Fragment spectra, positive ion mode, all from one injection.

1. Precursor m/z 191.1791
mz[135.1156]=10000 "C10H15+"
mz[121.1010]=3999 "C9H13+"
mz[119.0850]=2837 "C9H11+"
mz[107.0850]=4287 "C8H11+"
mz[105.0691]=1699 "C8H9+"
mz[91.0540]=4695 "C7H7+"
mz[69.0700]=1666 "C5H9+"
mz[57.0700]=1248 "C4H9+"
mz[55.0541]=4377 "C4H7+"
mz[43.0546]=2859 "C3H7+"
-> Ion formula C14H23+; adduct and structure open.

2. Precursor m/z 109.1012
mz[92.0488]=2147
mz[81.0692]=3677 "C6H9+"
mz[79.0552]=3374
mz[69.0696]=2849 "C5H9+"
mz[67.0548]=10000 "C5H7+"
mz[65.0399]=3047
mz[55.0551]=6646 "C4H7+"
mz[53.0390]=2338 "C4H5+"
mz[43.0549]=3174 "C3H7+"
mz[41.0391]=5498 "C3H5+"
-> Ion formula C8H13+; adduct and structure open.

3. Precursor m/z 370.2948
mz[370.2924]=5376 "C21H40NO4+ (precursor)"
mz[311.2184]=909
mz[209.1881]=491
mz[144.1007]=1129 "C7H14NO2+"
mz[135.1199]=468
mz[121.1000]=551 "C9H13+"
mz[97.0646]=455 "C6H9O+"
mz[95.0861]=739 "C7H11+"
mz[85.0287]=10000 "C4H5O2+"
mz[60.0807]=807 "C3H10N+"
-> Lipid: CAR 14:1 (C21H39NO4, [M+H]+).

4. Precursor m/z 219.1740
mz[219.1732]=8662 "C15H23O+ (precursor)"
mz[203.1409]=1791
mz[177.1270]=707 "C12H17O+"
mz[163.1102]=1040
mz[161.1311]=436 "C12H17+"
mz[105.0695]=398
mz[91.0525]=567
mz[57.0700]=10000 "C4H9+"
mz[55.0558]=447
mz[41.0388]=522 "C3H5+"
-> Ion formula C15H23O+; adduct and structure open.
Candidates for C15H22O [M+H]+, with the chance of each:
0.17 C=C1C=C(C(C)(C)C)C(=O)C(C(C)(C)C)=C1
0.05 3,5-Di-tert-butylbenzaldehyde, CC(C)(C)c1cc(C=O)cc(C(C)(C)C)c1
0.78 something else

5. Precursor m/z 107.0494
mz[107.0495]=8232 "C7H7O+ (precursor)"
mz[91.0539]=832
mz[79.0544]=1270 "C6H7+"
mz[77.0387]=10000 "C6H5+"
mz[65.0381]=583 "C5H5+"
mz[63.0237]=772 "C5H3+"
mz[62.9812]=1753
mz[55.0182]=1475 "C3H3O+"
mz[53.0388]=1074 "C4H5+"
mz[51.0230]=2539 "C4H3+"
-> Ion formula C7H7O+; adduct and structure open.

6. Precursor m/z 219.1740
mz[219.1728]=8516 "C15H23O+ (precursor)"
mz[203.1424]=1423 "C14H19O+"
mz[163.1115]=1154 "C11H15O+"
mz[161.1316]=855 "C12H17+"
mz[135.0794]=404 "C9H11O+"
mz[133.0998]=525 "C10H13+"
mz[119.0860]=409 "C9H11+"
mz[105.0708]=568
mz[57.0701]=10000 "C4H9+"
mz[41.0389]=749 "C3H5+"
-> Ion formula C15H23O+; adduct and structure open.
Candidates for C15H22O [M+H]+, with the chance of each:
0.17 C=C1C=C(C(C)(C)C)C(=O)C(C(C)(C)C)=C1
0.05 3,5-Di-tert-butylbenzaldehyde, CC(C)(C)c1cc(C=O)cc(C(C)(C)C)c1
0.78 something else

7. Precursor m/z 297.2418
mz[167.1435]=3770 "C11H19O+"
mz[135.1172]=8423 "C10H15+"
mz[111.1156]=3560 "C8H15+"
mz[109.1015]=4221 "C8H13+"
mz[107.0834]=4102
mz[95.0865]=6021
mz[71.0854]=4727 "C5H11+"
mz[69.0706]=4663 "C5H9+"
mz[45.0341]=10000 "C2H5O+"
mz[43.0544]=5078 "C3H7+"
-> Ion C18H33O3+, likely [M+H]+ of C18H32O3; structure open.

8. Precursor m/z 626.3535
mz[608.3472]=511
mz[450.3189]=482 "C26H44NO5+"
mz[432.3093]=1804 "C26H42NO4+"
mz[415.2996]=1968 "C30H39O+"
mz[414.3000]=10000 "C26H40NO3+"
mz[396.2893]=309
mz[339.2672]=363
-> Ion C32H52NO11+, likely [M+H]+ of C32H51NO11; structure open. Class: Steroids and steroid derivatives.
Candidates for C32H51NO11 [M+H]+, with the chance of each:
0.17 CC(CCC(=O)NCC(=O)O)C1CCC2C3CCC4CC(OC5OC(C(=O)O)C(O)C(O)C5O)CCC4(C)C3CC(O)C12C (in silico)
0.15 Glycochenodeoxycholic acid 3-glucuronide, CC(CCC(=O)NCC(=O)O)C1CCC2C3C(O)CC4CC(OC5OC(C(=O)O)C(O)C(O)C5O)CCC4(C)C3CCC12C
0.68 something else

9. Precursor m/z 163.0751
mz[117.0673]=750
mz[106.9884]=634
mz[105.0330]=10000 "C7H5O+"
mz[102.9536]=977
mz[98.9341]=470
mz[77.0387]=5078 "C6H5+"
mz[61.9277]=999
mz[55.0544]=1119 "C4H7+"
mz[55.0177]=682 "C3H3O+"
mz[41.0386]=1680 "C3H5+"
-> Ion C10H11O2+, likely [M+H]+ of C10H10O2; structure open.
Candidates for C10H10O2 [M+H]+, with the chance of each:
0.25 Benzoylacetone, CC(=O)CC(=O)c1ccccc1
0.15 Allyl benzoate, C=CCOC(=O)c1ccccc1
0.06 2-methyl-4a,8a-dihydrochromen-4-one, CC1=CC(=O)C2C=CC=CC2O1
0.54 something else

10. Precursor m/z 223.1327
mz[223.1326]=9336 "C13H19O3+ (precursor)"
mz[167.0691]=4902 "C9H11O3+"
mz[153.0529]=3623
mz[135.0436]=10000 "C8H7O2+"
mz[123.0430]=2771 "C7H7O2+"
mz[121.0266]=2092
mz[111.0788]=1232
mz[85.0641]=1282 "C5H9O+"
mz[57.0707]=3953 "C4H9+"
mz[41.0390]=2727 "C3H5+"
-> Ion formula C13H19O3+; adduct and structure open.

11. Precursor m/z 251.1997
mz[209.1552]=1604
mz[116.8718]=2161
mz[107.0848]=2100 "C8H11+"
mz[98.9863]=3489
mz[95.0823]=1868
mz[93.0704]=2294 "C7H9+"
mz[79.0529]=1628
mz[69.0711]=2539
mz[57.0701]=10000 "C4H9+"
mz[43.0551]=7476 "C3H7+"
-> Ion formula C16H27O2+; adduct and structure open.
Candidates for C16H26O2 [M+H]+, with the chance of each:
0.07 Sclareolide, CC1(C)CCCC2(C)C1CCC1(C)OC(=O)CC12
0.03 CC1CC(C2CC(C)C3OC3(C)C2)CC2(C)OC12
0.90 something else

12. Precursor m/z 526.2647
mz[464.2335]=2551
mz[463.2312]=8569 "C25H35O8+"
mz[367.1360]=732 "C18H23O8+"
mz[288.2035]=1241
mz[287.1993]=10000 "C19H27O2+"
mz[245.1530]=616 "C16H21O2+"
mz[205.1205]=1329 "C13H17O2+"
mz[191.1060]=833 "C12H15O2+"
mz[159.0286]=510 "C6H7O5+"
mz[141.0183]=731 "C6H5O4+"
-> Ion C26H40NO10+, likely [M+NH4]+ of C26H36O10; structure open. Class: Prenol lipids.

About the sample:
Organism or sample type: Homo sapiens
Instrument: 6545 Q-TOF LC/MS
Title: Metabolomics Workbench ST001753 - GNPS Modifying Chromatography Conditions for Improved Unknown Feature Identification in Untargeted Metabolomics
Keywords: GNPS
